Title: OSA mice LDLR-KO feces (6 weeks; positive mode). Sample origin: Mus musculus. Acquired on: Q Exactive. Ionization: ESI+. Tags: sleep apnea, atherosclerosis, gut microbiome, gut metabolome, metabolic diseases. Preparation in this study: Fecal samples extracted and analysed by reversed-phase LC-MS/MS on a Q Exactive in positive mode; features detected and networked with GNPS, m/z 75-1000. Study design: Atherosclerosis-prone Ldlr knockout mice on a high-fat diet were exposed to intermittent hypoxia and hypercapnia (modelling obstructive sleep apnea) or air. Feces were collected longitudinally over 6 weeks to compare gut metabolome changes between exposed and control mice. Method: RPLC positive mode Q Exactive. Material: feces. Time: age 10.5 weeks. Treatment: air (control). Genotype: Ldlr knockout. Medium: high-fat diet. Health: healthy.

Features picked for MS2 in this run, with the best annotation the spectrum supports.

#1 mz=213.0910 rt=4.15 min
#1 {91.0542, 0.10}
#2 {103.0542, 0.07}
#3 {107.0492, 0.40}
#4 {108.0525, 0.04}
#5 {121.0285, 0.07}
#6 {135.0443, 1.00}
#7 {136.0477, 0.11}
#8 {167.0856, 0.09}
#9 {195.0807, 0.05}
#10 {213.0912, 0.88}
Composition C14H13O2+; not identified further.
Peaks:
  213.0912 C14H13O2+ (precursor)
  195.0807 C14H11O+ loss of H2O
  167.0856 C13H11+ loss of CH2O2
  135.0443 C8H7O2+ loss of C6H6
  121.0285 C7H5O2+ loss of C7H8
  107.0492 C7H7O+ loss of C7H6O
  103.0542 C8H7+ loss of C6H6O2
  91.0542 C7H7+ loss of C7H6O2

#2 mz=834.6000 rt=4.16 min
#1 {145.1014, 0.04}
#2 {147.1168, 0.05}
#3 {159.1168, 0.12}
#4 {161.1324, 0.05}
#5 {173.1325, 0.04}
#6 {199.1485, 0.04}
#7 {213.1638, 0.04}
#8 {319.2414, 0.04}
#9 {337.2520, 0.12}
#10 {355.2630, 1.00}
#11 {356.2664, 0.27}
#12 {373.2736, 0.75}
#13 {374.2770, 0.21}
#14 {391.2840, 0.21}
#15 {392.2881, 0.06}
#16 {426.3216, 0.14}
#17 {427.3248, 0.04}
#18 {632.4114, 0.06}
Composition C48H84NO10+; not identified further.
Peaks:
  426.3216 C24H44NO5+
  391.2840 C24H39O4+
  373.2736 C24H37O3+
  355.2630 C24H35O2+
  337.2520 C24H33O+
  319.2414 C24H31+
  161.1324 C12H17+
  159.1168 C12H15+
  147.1168 C11H15+
  145.1014 C11H13+

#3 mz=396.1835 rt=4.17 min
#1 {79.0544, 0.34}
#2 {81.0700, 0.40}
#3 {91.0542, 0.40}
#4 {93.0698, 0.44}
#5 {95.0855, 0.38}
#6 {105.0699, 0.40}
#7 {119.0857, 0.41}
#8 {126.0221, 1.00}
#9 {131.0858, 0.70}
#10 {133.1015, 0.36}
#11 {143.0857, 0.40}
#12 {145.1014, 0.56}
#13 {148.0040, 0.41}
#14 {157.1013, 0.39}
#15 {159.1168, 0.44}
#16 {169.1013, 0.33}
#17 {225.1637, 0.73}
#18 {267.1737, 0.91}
The ion is best explained as C20H30NO5S+.
Peaks:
  267.1737 C19H23O+ loss of CH7NO4S
  225.1637 C17H21+ loss of C3H9NO5S
  169.1013 C13H13+
  159.1168 C12H15+
  157.1013 C12H13+
  145.1014 C11H13+
  143.0857 C11H11+
  133.1015 C10H13+
  131.0858 C10H11+
  126.0221 C2H8NO3S+
  119.0857 C9H11+
  105.0699 C8H9+
  95.0855 C7H11+
  93.0698 C7H9+
  91.0542 C7H7+
  81.0700 C6H9+
  79.0544 C6H7+

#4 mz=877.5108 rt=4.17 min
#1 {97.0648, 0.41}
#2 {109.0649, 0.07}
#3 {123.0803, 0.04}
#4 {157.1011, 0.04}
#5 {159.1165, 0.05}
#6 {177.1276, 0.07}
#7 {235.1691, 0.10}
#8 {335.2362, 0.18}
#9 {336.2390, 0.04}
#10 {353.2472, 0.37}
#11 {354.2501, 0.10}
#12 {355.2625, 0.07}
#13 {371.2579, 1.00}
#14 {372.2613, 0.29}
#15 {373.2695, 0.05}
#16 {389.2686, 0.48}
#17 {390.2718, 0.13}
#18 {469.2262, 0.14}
Unassigned.

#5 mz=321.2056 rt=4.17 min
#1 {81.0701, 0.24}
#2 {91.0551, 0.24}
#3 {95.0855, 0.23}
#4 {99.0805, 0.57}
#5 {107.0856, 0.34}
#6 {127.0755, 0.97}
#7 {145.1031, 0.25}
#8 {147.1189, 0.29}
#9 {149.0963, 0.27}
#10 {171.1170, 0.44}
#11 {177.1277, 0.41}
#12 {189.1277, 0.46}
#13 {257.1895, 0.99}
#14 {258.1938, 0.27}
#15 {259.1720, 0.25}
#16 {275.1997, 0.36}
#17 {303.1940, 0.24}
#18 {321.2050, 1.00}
Ion C19H29O4+, likely [M+H]+ of C19H28O4; structure open.
Peaks:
  321.2050 C19H29O4+ (precursor)
  303.1940 C19H27O3+ loss of H2O
  275.1997 C18H27O2+ loss of CH2O2
  257.1895 C18H25O+ loss of CH2O2 + H2O
  189.1277 C13H17O+ loss of C6H12O3
  177.1277 C12H17O+ loss of C7H12O3
  171.1170 C13H15+ loss of C6H14O4
  149.0963 C10H13O+ loss of C9H16O3
  127.0755 C7H11O2+ loss of C12H18O2
  107.0856 C8H11+
  99.0805 C6H11O+
  95.0855 C7H11+
  91.0551 C7H7+
  81.0701 C6H9+

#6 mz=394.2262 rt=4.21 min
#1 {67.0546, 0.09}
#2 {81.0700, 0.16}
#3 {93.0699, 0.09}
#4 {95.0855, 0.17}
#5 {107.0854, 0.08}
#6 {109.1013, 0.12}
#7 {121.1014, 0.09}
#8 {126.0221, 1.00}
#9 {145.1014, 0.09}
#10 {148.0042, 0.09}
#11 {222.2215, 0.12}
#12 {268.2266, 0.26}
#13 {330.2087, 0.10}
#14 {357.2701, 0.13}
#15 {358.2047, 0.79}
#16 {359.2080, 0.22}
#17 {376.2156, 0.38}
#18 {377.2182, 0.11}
Ion C18H36NO6S+, likely [M+H]+ of C18H35NO6S; structure open. Class: Fatty Acyls.
Possible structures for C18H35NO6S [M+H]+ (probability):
  O=C(O)CCCCCCCCCCCCCCC(=O)NCCS(=O)(=O)O (in silico) 0.19
  something else 0.81
Peaks:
  376.2156 C18H34NO5S+ loss of H2O
  358.2047 C18H32NO4S+ loss of 2 H2O
  330.2087 C17H32NO3S+ loss of CH2O2 + H2O
  268.2266 C16H30NO2+ loss of C2H6O4S
  222.2215 C15H28N+ loss of C3H8O6S
  145.1014 C11H13+
  126.0221 C2H8NO3S+
  121.1014 C9H13+
  109.1013 C8H13+
  107.0854 C8H11+
  95.0855 C7H11+
  93.0699 C7H9+
  81.0700 C6H9+
  67.0546 C5H7+

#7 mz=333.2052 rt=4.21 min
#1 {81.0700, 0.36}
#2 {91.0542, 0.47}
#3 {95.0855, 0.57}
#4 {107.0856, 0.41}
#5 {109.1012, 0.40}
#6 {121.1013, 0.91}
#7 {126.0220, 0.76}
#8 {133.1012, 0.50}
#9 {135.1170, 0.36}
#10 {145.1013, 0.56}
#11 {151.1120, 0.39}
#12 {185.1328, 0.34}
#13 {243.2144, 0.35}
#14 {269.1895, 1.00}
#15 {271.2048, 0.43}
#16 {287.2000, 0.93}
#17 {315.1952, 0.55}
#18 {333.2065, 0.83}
Best ion formula, uncertain: C20H29O4+.
Peaks:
  333.2065 C20H29O4+ (precursor)
  315.1952 C20H27O3+ loss of H2O
  287.2000 C19H27O2+ loss of CH2O2
  271.2048 C19H27O+ loss of CH2O3
  269.1895 C19H25O+ loss of CH2O2 + H2O
  185.1328 C14H17+ loss of C6H12O4
  151.1120 C10H15O+ loss of C10H14O3
  145.1013 C11H13+ loss of C9H16O4
  135.1170 C10H15+ loss of C10H14O4
  133.1012 C10H13+
  121.1013 C9H13+
  109.1012 C8H13+
  107.0856 C8H11+
  95.0855 C7H11+
  91.0542 C7H7+
  81.0700 C6H9+

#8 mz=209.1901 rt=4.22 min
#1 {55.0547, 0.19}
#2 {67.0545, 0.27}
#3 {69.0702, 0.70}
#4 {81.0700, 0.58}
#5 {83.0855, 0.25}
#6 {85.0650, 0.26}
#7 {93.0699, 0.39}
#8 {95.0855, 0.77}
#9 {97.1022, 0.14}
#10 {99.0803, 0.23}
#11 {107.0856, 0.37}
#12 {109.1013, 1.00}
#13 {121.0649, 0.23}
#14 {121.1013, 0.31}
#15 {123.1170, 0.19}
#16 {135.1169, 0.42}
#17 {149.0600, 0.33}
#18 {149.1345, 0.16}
Ion C14H25O+, likely [M+H]+ of C14H24O; structure open.
Peaks:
  135.1169 C10H15+ loss of C4H10O
  123.1170 C9H15+ loss of C5H10O
  121.1013 C9H13+ loss of C5H12O
  109.1013 C8H13+ loss of C6H12O
  107.0856 C8H11+ loss of C6H14O
  99.0803 C6H11O+ loss of C8H14
  97.1022 C7H13+ loss of C7H12O
  95.0855 C7H11+ loss of C7H14O
  93.0699 C7H9+ loss of C7H16O
  85.0650 C5H9O+ loss of C9H16
  83.0855 C6H11+ loss of C8H14O
  81.0700 C6H9+ loss of C8H16O
  69.0702 C5H9+ loss of C9H16O
  67.0545 C5H7+ loss of C9H18O
  55.0547 C4H7+ loss of C10H18O

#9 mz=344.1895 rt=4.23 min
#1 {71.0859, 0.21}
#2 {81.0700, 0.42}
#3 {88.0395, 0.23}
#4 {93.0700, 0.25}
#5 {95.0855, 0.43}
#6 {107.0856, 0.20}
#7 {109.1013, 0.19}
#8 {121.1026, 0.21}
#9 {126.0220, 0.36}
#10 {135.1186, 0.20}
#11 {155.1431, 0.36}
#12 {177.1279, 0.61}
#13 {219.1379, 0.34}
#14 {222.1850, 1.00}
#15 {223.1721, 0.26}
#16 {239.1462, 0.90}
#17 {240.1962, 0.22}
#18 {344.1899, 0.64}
Composition C17H30NO4S+; not identified further.
Peaks:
  344.1899 C17H30NO4S+ (precursor)
  240.1962 C14H26NO2+ loss of C3H4O2S
  239.1462 C14H23OS+ loss of C3H7NO3
  222.1850 C14H24NO+ loss of C3H6O3S
  219.1379 C14H19O2+ loss of C3H11NO2S
  177.1279 C12H17O+ loss of C5H13NO3S
  155.1431 C10H19O+ loss of C7H11NO3S
  126.0220 C2H8NO3S+
  109.1013 C8H13+
  107.0856 C8H11+
  95.0855 C7H11+
  93.0700 C7H9+
  88.0395 C3H6NO2+
  81.0700 C6H9+
  71.0859 C5H11+

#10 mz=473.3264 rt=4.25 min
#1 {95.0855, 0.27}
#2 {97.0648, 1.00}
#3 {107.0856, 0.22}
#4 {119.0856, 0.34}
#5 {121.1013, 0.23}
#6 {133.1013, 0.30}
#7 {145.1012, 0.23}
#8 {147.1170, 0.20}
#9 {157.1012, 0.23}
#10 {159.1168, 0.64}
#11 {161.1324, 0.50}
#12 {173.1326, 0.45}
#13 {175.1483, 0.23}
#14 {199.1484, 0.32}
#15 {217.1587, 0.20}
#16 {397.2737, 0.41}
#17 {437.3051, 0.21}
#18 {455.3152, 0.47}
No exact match. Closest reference: Asiatic Acid, CC1CCC2(C(=O)O)CCC3(C)C(=CCC4C5(C)CC(O)C(O)C(C)(CO)C5CCC43C)C2C1C ([M+H-H2O]+ 471.3469), shifted by +1.9793 (+O -CH2). Ion formula C29H45O5+. Treat the relationship as a lead only.
Peaks:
  455.3152 C29H43O4+ loss of H2O
  437.3051 C29H41O3+ loss of 2 H2O
  217.1587 C15H21O+
  199.1484 C15H19+
  175.1483 C13H19+
  173.1326 C13H17+
  161.1324 C12H17+
  159.1168 C12H15+
  157.1012 C12H13+
  147.1170 C11H15+
  145.1012 C11H13+
  133.1013 C10H13+
  121.1013 C9H13+
  119.0856 C9H11+
  107.0856 C8H11+
  97.0648 C6H9O+
  95.0855 C7H11+

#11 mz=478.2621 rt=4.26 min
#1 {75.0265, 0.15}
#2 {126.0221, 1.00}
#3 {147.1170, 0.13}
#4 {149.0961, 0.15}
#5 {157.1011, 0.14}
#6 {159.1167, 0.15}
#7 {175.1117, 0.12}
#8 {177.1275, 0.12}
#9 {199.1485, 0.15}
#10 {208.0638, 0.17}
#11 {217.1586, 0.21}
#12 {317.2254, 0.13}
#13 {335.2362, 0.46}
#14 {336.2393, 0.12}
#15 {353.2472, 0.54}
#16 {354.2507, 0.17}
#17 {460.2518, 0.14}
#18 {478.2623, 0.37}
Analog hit: taurohyocholic acid | CC(CCC(=O)NCCS(=O)(=O)O)C1CCC2C3C(O)C(O)C4CC(O)CCC4(C)C3CCC12C | [M+H-2H2O]+ | delta -2.0157 | -H2. Ion formula C26H40NO5S+. The link is tentative.
Peaks:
  478.2623 C26H40NO5S+ (precursor)
  460.2518 C26H38NO4S+ loss of H2O
  353.2472 C24H33O2+ loss of C2H7NO3S
  335.2362 C24H31O+ loss of C2H9NO4S
  317.2254 C24H29+ loss of C2H11NO5S
  208.0638 C7H14NO4S+
  199.1485 C15H19+
  177.1275 C12H17O+
  175.1117 C12H15O+
  159.1167 C12H15+
  157.1011 C12H13+
  147.1170 C11H15+
  126.0221 C2H8NO3S+

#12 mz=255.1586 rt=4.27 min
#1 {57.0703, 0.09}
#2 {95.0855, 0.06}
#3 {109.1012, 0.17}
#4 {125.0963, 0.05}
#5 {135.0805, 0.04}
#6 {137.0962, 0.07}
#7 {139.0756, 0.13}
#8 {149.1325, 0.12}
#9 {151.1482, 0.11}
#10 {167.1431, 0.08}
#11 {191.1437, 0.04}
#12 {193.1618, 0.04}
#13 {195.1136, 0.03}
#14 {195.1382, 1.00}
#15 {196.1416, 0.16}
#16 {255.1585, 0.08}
Composition C14H23O4+; not identified further.
Peaks:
  255.1585 C14H23O4+ (precursor)
  195.1382 C12H19O2+ loss of C2H4O2
  167.1431 C11H19O+ loss of C3H4O3
  151.1482 C11H19+ loss of C3H4O4
  149.1325 C11H17+ loss of C3H6O4
  139.0756 C8H11O2+ loss of C6H12O2
  137.0962 C9H13O+ loss of C5H10O3
  125.0963 C8H13O+ loss of C6H10O3
  109.1012 C8H13+ loss of C6H10O4
  95.0855 C7H11+ loss of C7H12O4
  57.0703 C4H9+ loss of C10H14O4

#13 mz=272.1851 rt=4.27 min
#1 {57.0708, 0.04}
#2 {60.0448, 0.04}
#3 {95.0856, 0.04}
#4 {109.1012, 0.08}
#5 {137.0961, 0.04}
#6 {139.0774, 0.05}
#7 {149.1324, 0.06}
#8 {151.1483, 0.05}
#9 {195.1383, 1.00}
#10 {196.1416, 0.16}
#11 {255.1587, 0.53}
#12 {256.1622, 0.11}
Ion C14H26NO4+, likely [M+NH4]+ of C14H22O4; structure open.
Possible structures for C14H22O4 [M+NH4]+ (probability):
  CCC1(C(C)C)OC(=O)C(=C(C)OC(C)=O)C1C 0.17
  CC(C)(C)CC(C)(C)C1=CC(=O)OC1CC(=O)O 0.06
  CCC1(CC)OC(=O)C(=C(C)OC(C)=O)C1(C)C 0.05
  something else 0.72
Peaks:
  255.1587 C14H23O4+ loss of NH3
  195.1383 C12H19O2+ loss of C2H7NO2
  151.1483 C11H19+ loss of C3H7NO4
  149.1324 C11H17+ loss of C3H9NO4
  109.1012 C8H13+ loss of C6H13NO4
  95.0856 C7H11+ loss of C7H15NO4

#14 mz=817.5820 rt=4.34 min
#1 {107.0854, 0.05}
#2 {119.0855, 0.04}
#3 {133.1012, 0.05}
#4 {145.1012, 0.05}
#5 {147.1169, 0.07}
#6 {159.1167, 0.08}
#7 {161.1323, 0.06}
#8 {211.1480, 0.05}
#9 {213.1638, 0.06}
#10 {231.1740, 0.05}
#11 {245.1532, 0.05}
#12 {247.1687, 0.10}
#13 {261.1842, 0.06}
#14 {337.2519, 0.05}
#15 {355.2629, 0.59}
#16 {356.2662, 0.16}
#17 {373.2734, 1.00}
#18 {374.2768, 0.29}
Composition C48H81O10+; not identified further.
Possible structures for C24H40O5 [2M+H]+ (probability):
  cholic acid, CC(CCC(=O)O)C1CCC2C3C(O)CC4CC(O)CCC4(C)C3CC(O)C12C 0.30
  something else 0.70
Peaks:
  373.2734 C24H37O3+
  355.2629 C24H35O2+
  337.2519 C24H33O+
  261.1842 C17H25O2+
  247.1687 C16H23O2+
  245.1532 C16H21O2+
  231.1740 C16H23O+
  213.1638 C16H21+
  211.1480 C16H19+
  161.1323 C12H17+
  159.1167 C12H15+
  147.1169 C11H15+
  145.1012 C11H13+
  133.1012 C10H13+
  107.0854 C8H11+

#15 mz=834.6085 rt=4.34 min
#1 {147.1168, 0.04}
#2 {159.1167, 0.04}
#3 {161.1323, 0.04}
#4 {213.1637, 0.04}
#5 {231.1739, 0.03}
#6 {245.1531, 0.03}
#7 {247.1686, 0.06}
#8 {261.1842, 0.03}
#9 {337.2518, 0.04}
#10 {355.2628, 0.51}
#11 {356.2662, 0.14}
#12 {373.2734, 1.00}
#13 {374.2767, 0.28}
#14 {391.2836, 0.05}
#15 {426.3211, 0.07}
Composition C48H84NO10+; not identified further.
Peaks:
  426.3211 C24H44NO5+
  391.2836 C24H39O4+
  373.2734 C24H37O3+
  355.2628 C24H35O2+
  337.2518 C24H33O+
  247.1686 C16H23O2+
  159.1167 C12H15+

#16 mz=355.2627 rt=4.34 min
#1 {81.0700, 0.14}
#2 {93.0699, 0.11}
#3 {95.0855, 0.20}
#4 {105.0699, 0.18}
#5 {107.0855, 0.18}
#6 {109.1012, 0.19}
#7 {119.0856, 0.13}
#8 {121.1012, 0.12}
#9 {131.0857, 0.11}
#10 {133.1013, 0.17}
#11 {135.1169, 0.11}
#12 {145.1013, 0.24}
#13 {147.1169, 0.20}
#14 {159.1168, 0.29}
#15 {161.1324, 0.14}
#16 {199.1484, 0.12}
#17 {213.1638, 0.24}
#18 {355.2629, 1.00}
Composition C24H35O2+; not identified further. Class: Steroids and steroid derivatives. Possibly formed in the source.
Peaks:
  355.2629 C24H35O2+ (precursor)
  213.1638 C16H21+ loss of C8H14O2
  199.1484 C15H19+ loss of C9H16O2
  161.1324 C12H17+ loss of C12H18O2
  159.1168 C12H15+ loss of C12H20O2
  147.1169 C11H15+
  145.1013 C11H13+
  135.1169 C10H15+
  133.1013 C10H13+
  131.0857 C10H11+
  121.1012 C9H13+
  119.0856 C9H11+
  109.1012 C8H13+
  107.0855 C8H11+
  105.0699 C8H9+
  95.0855 C7H11+
  93.0699 C7H9+
  81.0700 C6H9+

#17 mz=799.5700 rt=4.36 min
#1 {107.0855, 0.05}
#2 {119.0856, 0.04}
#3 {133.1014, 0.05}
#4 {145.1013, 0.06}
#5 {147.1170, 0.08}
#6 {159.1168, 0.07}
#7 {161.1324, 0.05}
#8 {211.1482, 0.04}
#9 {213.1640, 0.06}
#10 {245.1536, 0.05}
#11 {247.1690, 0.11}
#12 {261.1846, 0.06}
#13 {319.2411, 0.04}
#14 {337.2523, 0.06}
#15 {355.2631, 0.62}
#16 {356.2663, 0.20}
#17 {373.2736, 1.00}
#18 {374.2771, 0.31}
Composition C48H79O9+; not identified further. Another ion of the same compound would help confirm this.
Peaks:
  373.2736 C24H37O3+
  355.2631 C24H35O2+
  337.2523 C24H33O+
  261.1846 C17H25O2+
  247.1690 C16H23O2+
  245.1536 C16H21O2+
  213.1640 C16H21+
  211.1482 C16H19+
  161.1324 C12H17+
  159.1168 C12H15+
  147.1170 C11H15+
  145.1013 C11H13+
  133.1014 C10H13+
  107.0855 C8H11+

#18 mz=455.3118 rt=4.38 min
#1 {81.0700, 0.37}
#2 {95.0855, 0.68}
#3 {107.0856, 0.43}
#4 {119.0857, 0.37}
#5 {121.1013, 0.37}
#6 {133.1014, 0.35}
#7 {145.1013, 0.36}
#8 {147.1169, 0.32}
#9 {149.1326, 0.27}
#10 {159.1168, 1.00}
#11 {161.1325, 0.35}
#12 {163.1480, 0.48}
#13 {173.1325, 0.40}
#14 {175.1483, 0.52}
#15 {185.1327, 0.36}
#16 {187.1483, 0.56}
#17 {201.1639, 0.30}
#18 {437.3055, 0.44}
Composition C29H43O4+; not identified further.
Peaks:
  437.3055 C29H41O3+ loss of H2O
  201.1639 C15H21+
  187.1483 C14H19+
  185.1327 C14H17+
  175.1483 C13H19+
  173.1325 C13H17+
  163.1480 C12H19+
  161.1325 C12H17+
  159.1168 C12H15+
  149.1326 C11H17+
  147.1169 C11H15+
  145.1013 C11H13+
  133.1014 C10H13+
  121.1013 C9H13+
  119.0857 C9H11+
  107.0856 C8H11+
  95.0855 C7H11+
  81.0700 C6H9+

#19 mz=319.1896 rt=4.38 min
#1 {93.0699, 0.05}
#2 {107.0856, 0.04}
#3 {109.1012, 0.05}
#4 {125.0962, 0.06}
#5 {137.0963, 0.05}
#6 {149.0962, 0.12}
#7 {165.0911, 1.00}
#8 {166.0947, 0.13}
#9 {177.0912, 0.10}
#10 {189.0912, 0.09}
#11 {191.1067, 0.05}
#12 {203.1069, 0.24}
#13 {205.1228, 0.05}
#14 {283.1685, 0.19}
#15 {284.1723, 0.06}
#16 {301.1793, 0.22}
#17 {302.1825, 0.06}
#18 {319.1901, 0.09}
Composition C19H27O4+; not identified further.
Peaks:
  319.1901 C19H27O4+ (precursor)
  301.1793 C19H25O3+ loss of H2O
  283.1685 C19H23O2+ loss of 2 H2O
  205.1228 C13H17O2+ loss of C6H10O2
  203.1069 C13H15O2+ loss of C6H12O2
  191.1067 C12H15O2+ loss of C7H12O2
  189.0912 C12H13O2+ loss of C7H14O2
  177.0912 C11H13O2+ loss of C8H14O2
  165.0911 C10H13O2+ loss of C9H14O2
  149.0962 C10H13O+ loss of C9H14O3
  137.0963 C9H13O+ loss of C10H14O3
  125.0962 C8H13O+ loss of C11H14O3
  109.1012 C8H13+
  107.0856 C8H11+
  93.0699 C7H9+

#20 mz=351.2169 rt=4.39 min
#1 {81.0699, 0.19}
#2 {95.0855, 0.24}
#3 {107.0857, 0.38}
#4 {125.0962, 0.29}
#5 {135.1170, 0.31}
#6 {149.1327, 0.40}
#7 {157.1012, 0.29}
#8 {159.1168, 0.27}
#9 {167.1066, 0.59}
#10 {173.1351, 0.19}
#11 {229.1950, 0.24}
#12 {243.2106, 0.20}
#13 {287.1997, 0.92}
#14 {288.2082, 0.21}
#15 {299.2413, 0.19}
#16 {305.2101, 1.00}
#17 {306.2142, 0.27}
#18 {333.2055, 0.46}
Ion C20H31O5+, likely [M+H]+ of C20H30O5; structure open.
Peaks:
  333.2055 C20H29O4+ loss of H2O
  305.2101 C19H29O3+ loss of CH2O2
  288.2082 C19H28O2+•
  287.1997 C19H27O2+ loss of CH2O2 + H2O
  243.2106 C18H27+ loss of C2H4O5
  229.1950 C17H25+ loss of C3H6O5
  167.1066 C10H15O2+ loss of C10H16O3
  159.1168 C12H15+ loss of C8H16O5
  157.1012 C12H13+ loss of C8H18O5
  149.1327 C11H17+
  135.1170 C10H15+
  125.0962 C8H13O+
  107.0857 C8H11+
  95.0855 C7H11+
  81.0699 C6H9+
